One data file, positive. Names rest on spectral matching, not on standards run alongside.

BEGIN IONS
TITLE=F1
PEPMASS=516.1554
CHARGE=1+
365.1056 100
174.0388 31 C4H6N4O4+•
203.0524 16
185.0424 12 C6H8F3O3+
END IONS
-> Best formula C17H24F3N5O10 as [M+H]+; not identified further. Observed at 1.9 min.

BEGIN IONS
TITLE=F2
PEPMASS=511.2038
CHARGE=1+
511.2033 100 C22H31N4O10+ precursor
163.0388 30 C9H7O3+
349.1713 22
175.1190 10 C6H15N4O2+
331.1617 4 C13H23N4O6+
467.9625 3
422.3259 3
257.1562 3
368.9667 2
145.8245 2
65.0601 2
71.9375 2
END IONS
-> Ion C22H31N4O10+, likely [M+H]+ of C22H30N4O10; structure open. (p = 0.98). Observed at 2.0 min.
Chance of each structure for C22H30N4O10 [M+H]+: N=C(N)NCCCC(NC(=O)C1(O)CC(O)C(O)C(OC(=O)C=Cc2ccc(O)c(O)c2)C1)C(=O)O (in silico) (13%); N=C(N)NCCCC(NC(=O)C1(O)CC(O)C(OC(=O)C=Cc2ccc(O)c(O)c2)C(O)C1)C(=O)O (in silico) (5%); something else (82%)

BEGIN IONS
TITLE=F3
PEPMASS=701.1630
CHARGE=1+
370.0809 100
352.0701 55
388.0468 23
264.0385 12
665.1862 11 C27H30FN6O13+ (loss of HCl)
246.0282 10
237.0282 9
219.0175 7
503.1322 4
END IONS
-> Formula only (level 4): C27H30ClFN6O13, [M+H]+. Observed at 2.0 min.

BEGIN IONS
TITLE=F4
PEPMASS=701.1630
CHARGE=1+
370.0807 100
352.0702 52
388.0468 23
264.0388 12
665.1859 10 C27H30FN6O13+ (loss of HCl)
237.0276 9
246.0289 9
219.0170 7
503.1344 4
END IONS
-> C27H31ClFN6O13+ fits the precursor and fragments; [M+H]+ of C27H30ClFN6O13. Structure not assigned. Observed at 2.7 min.

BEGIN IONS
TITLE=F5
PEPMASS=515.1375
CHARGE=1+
515.1369 100 C20H28NaO14+ precursor
353.0843 92 C14H18NaO9+
335.0746 16 C14H16NaO8+
497.1265 8 C20H26NaO13+ (loss of H2O)
481.9973 7
395.0927 7
192.0757 6
489.8346 6
452.3745 6
144.0138 6
214.2529 6
205.9540 5
95.9684 5
72.8854 5
END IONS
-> Ion C20H28NaO14+, likely [M+Na]+ of C20H28O14; structure open. (p = 0.96). Observed at 3.2 min.

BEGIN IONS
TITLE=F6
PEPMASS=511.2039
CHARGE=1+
511.2033 100 C22H31N4O10+ precursor
163.0389 35 C9H7O3+
349.1713 23
175.1186 9 C6H15N4O2+
337.9163 4
337.9515 3
331.1609 3
246.1866 2 C16H24NO+
214.1090 2
268.7649 2
116.0710 2 C5H10NO2+
154.0986 2 C7H12N3O+
239.0826 2 C14H11N2O2+
88.0426 2
61.8992 2
END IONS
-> Ion C22H31N4O10+, likely [M+H]+ of C22H30N4O10; structure open. (p = 0.97). Observed at 3.3 min.
Chance of each structure for C22H30N4O10 [M+H]+: N=C(N)NCCCC(NC(=O)C1(O)CC(O)C(O)C(OC(=O)C=Cc2ccc(O)c(O)c2)C1)C(=O)O (in silico) (13%); N=C(N)NCCCC(NC(=O)C1(O)CC(O)C(OC(=O)C=Cc2ccc(O)c(O)c2)C(O)C1)C(=O)O (in silico) (5%); something else (82%)

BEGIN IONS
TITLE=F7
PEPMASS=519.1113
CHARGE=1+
519.1111 100 C22H24NaO13+ precursor
349.0530 94 C14H14NaO9+
501.1025 18 C22H22NaO12+ (loss of H2O)
367.0634 12 C14H16NaO10+
369.0586 8 C17H14NaO8+
217.0106 8 C9H6NaO5+
188.0709 4
189.0742 4 C6H14NaO5+
END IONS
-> Ion C22H24NaO13+, likely [M+Na]+ of C22H24O13; structure open. (p = 0.93). Observed at 3.4 min.

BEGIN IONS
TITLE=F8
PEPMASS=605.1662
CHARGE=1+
153.0546 100 C8H9O3+
315.0865 29 C17H15O6+
163.0390 26 C9H7O3+
297.0753 19
139.0390 10 C7H7O3+
123.0444 6 C7H7O2+
193.0491 5 C10H9O4+
END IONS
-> Composition C32H29O12+; not identified further. (p = 0.96). Observed at 3.4 min.

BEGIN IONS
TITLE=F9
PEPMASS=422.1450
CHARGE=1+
209.0444 100 C10H9O5+
361.0916 77 C18H17O8+ (loss of C2H7NO)
177.0182 58 C9H5O4+
329.0652 48
123.0443 12 C7H7O2+
311.0550 8 C17H11O6+
165.0548 6 C9H9O3+
219.0290 6 C11H7O5+
END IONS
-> Best ion formula, uncertain: C20H24NO9+. (p = 0.51). Observed at 3.4 min.

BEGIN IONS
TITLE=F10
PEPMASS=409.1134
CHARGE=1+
195.0287 100 C9H7O5+
313.0706 78 C17H13O6+ (loss of C2H8O4)
271.0601 62 C15H11O5+
325.0703 53
219.0288 42 C11H7O5+
259.0603 38 C14H11O5+
231.0286 36 C12H7O5+
121.0286 27 C7H5O2+
261.0394 27 C13H9O6+
289.0707 27 C15H13O6+
337.0703 18
355.0826 16 C19H15O7+ (loss of 3 H2O)
373.0914 14
165.0184 12 C8H5O4+
279.0500 12 C13H11O7+
249.0387 12
183.0285 11 C8H7O5+
177.0182 11 C9H5O4+
END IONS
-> C19H20O10, seen as [M+H]+. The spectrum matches 1,5-anhydro-1-[2,4,6-trihydroxy-3-(4-hydroxybenzoyl)phenyl]-d-glucitol, O=C(c1ccc(O)cc1)c1c(O)cc(O)c(C2OC(CO)C(O)C(O)C2O)c1O (MSI level 2). Observed at 3.6 min.

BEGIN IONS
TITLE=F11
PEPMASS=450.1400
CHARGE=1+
209.0444 100 C10H9O5+
361.0915 59 C18H17O8+ (loss of C3H7NO2)
177.0183 57 C9H5O4+
329.0654 52 C17H13O7+
123.0442 15 C7H7O2+
311.0543 9
163.0390 8 C9H7O3+
219.0289 7 C11H7O5+
165.0547 6 C9H9O3+
END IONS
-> Best ion formula, uncertain: C21H24NO10+. (p = 0.77). Observed at 3.7 min.

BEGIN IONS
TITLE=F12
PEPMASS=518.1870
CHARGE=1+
205.0706 100 C8H13O6+
109.0287 56 C6H5O2+
134.0601 44 C8H8NO+
127.0391 42 C6H7O3+
152.0707 29 C8H10NO2+
187.0600 24 C8H11O5+
85.0289 18 C4H5O2+
169.0497 16 C8H9O4+
145.0495 11 C6H9O4+
97.0288 5 C5H5O2+
139.0392 5 C7H7O3+
106.0654 4 C7H8N+
END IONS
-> Composition C22H32NO13+; not identified further. (p = 1.00). Observed at 3.7 min.

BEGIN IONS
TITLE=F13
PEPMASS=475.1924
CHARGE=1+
145.0495 100 C6H9O4+
85.0289 89 C4H5O2+
127.0390 40 C6H7O3+
163.0600 27 C6H11O5+
97.0288 19 C5H5O2+
91.0394 10 C3H7O3+
109.0287 6 C6H5O2+
69.0342 5 C4H5O+
61.0291 4 C2H5O2+
END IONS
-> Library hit: amygdalin; C20H27NO11; [M+NH4]+; N#CC(OC1OC(COC2OC(CO)C(O)C(O)C2O)C(O)C(O)C1O)c1ccccc1. A positional isomer or stereoisomer could give the same spectrum. Observed at 3.7 min.

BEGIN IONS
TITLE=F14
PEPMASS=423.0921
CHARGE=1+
273.0392 100 C14H9O6+
303.0498 91 C15H11O7+
327.0496 74 C17H11O7+ (loss of C2H8O4)
387.0707 40
369.0602 40 C19H13O8+ (loss of 3 H2O)
357.0603 29 C18H13O8+ (loss of CH6O3)
339.0499 20 C18H11O7+ (loss of CH8O4)
405.0815 18 C19H17O10+ (loss of H2O)
351.0494 17
285.0394 8 C15H9O6+
299.0548 7 C16H11O6+
313.0701 6
261.0392 5 C13H9O6+
423.0911 5 C19H19O11+ precursor
91.0547 4
END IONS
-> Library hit: Mangiferin; C19H18O11; [M+H]+; OC1C(CO)OC(c2c(O)cc3oc4cc(O)c(O)cc4c(=O)c3c2O)C(O)C1O. Observed at 3.8 min.

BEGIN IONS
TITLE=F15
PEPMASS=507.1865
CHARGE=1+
193.0859 100 C11H13O3+
345.1331 54 C19H21O6+
303.0860 35 C16H15O6+
165.0545 19 C9H9O3+
123.0442 16 C7H7O2+
327.1219 8
151.0389 8 C8H7O3+
507.1841 7 C25H31O11+ precursor
223.0965 6 C12H15O4+
END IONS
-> Composition C25H31O11+; not identified further. (p = 0.99). Observed at 3.8 min.

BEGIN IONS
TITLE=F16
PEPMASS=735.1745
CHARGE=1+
449.1263 100 C16H26NaO13+
735.1734 88 C31H36NaO19+ precursor
317.0843 16 C11H18NaO9+
END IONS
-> Ion C31H36NaO19+, likely [M+Na]+ of C31H36O19; structure open. Class: Flavonoids. (p = 0.95). Observed at 4.1 min.

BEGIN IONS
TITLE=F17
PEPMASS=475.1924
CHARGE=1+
145.0495 100 C6H9O4+
85.0289 87 C4H5O2+
127.0391 39 C6H7O3+
163.0600 25 C6H11O5+
97.0288 19 C5H5O2+
91.0394 9 C3H7O3+
109.0287 5 C6H5O2+
END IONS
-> [M+NH4]+ of amygdalin (C20H27NO11); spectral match. OC1C(O)C(CO)OC(OCC2OC(OC(C#N)c3ccccc3)C(O)C(O)C2O)C1O A positional isomer or stereoisomer could give the same spectrum. Observed at 4.2 min.

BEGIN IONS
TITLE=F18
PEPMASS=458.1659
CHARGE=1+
296.1127 100 C14H18NO6+
85.0289 15 C4H5O2+
158.0600 14 C10H8NO+
145.0496 10 C6H9O4+
134.0601 8 C8H8NO+
127.0390 7 C6H7O3+
458.1653 6 C20H28NO11+ precursor
97.0288 5 C5H5O2+
176.0706 5 C10H10NO2+
278.1021 4 C14H16NO5+
END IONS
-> Neutral formula C20H27NO11 ([M+H]+); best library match amygdalin, SMILES N#CC(OC1OC(COC2OC(CO)C(O)C(O)C2O)C(O)C(O)C1O)c1ccccc1. No standard was run, so an isomer is possible. Observed at 4.2 min.

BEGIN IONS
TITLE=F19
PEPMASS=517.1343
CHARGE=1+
163.0389 100 C9H7O3+
337.0915 24 C16H17O8+
153.0546 20 C8H9O3+
319.0811 11 C16H15O7+
135.0441 6 C8H7O2+
181.0496 4 C9H9O4+
END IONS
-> Ion C25H25O12+, likely [M+H]+ of C25H24O12; structure open. (p = 0.78). Observed at 4.3 min.
Chance of each structure: Isochlorogenic acid A, O=C(C=Cc1ccc(O)c(O)c1)OC1CC(O)(C(=O)O)CC(OC(=O)C=Cc2ccc(O)c(O)c2)C1O as [M+H]+ (22%); COc1cc(C(=O)OC2CC(O)(C(=O)O)CC(O)C2OC(=O)C=Cc2ccc(O)c(O)c2)cc(OC)c1O as [M+H-H2O]+ (10%); COc1cc(C(=O)OC2C(O)CC(O)(C(=O)O)CC2OC(=O)C=Cc2ccc(O)c(O)c2)cc(OC)c1O as [M+H-H2O]+ (8%); COc1cc(C(=O)OC2C=C(C(=O)O)CC(OC(=O)C=Cc3ccc(O)c(O)c3)C2O)cc(OC)c1O as [M+H]+ (in silico) (3%); something else (57%)

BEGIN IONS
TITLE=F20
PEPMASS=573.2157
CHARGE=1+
249.1096 100 C12H18NaO4+
411.1623 90 C18H28NaO9+
573.2147 30 C24H38NaO14+ precursor
END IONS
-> Composition C24H38NaO14+; not identified further. (p = 0.99). Observed at 4.4 min.

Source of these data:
Sample origin: Prunus africana
Mass spectrometer: Orbitrap Fusion
Study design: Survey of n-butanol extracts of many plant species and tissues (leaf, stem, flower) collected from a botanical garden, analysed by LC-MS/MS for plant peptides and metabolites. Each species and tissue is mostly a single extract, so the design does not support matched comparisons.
Setting: botanical garden, adult live plants
Material: leaf
Study: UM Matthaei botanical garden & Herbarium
